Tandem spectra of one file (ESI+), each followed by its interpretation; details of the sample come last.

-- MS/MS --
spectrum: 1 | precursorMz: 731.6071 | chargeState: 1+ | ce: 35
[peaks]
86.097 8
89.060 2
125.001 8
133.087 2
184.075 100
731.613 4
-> SM 36:1;O2, C41H83N2O6P, [M+H]+; sphingomyelin by its class-specific fragments. Retention 438 s.
Annotated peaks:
- m/z 86.097 C5H12N+
- m/z 125.001 C2H6O4P+
- m/z 184.075 C12H10NO+
- m/z 731.613 precursor

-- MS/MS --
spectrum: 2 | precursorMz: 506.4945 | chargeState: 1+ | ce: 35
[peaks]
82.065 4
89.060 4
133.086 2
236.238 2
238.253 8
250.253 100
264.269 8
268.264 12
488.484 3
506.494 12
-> Composition C33H64NO2+; not identified further. Retention 438 s.
Annotated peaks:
- m/z 82.065 C5H8N+
- m/z 238.253 C16H32N+
- m/z 250.253 C17H32N+
- m/z 264.269 C18H34N+
- m/z 268.264 C17H34NO+
- m/z 506.494 precursor

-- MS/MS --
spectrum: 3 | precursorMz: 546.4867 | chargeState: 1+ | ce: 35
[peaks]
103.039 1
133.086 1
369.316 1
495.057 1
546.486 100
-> Lipid Cer 33:1;O2 (C33H65NO3, [M+Na]+); chains and positions are not fixed. This ion alone may not settle the call. Retention 438 s.
Annotated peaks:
- m/z 103.039 C4H7O3+
- m/z 546.486 precursor

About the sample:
Organism or sample type: Homo sapiens
Instrument: Obitrap ID-X Tribrid
Decomposition stage: Fresh
Material: tibial bone
Time: 2-10 days (fresh, pre-placement)
Clinical group: deceased body donor
Method: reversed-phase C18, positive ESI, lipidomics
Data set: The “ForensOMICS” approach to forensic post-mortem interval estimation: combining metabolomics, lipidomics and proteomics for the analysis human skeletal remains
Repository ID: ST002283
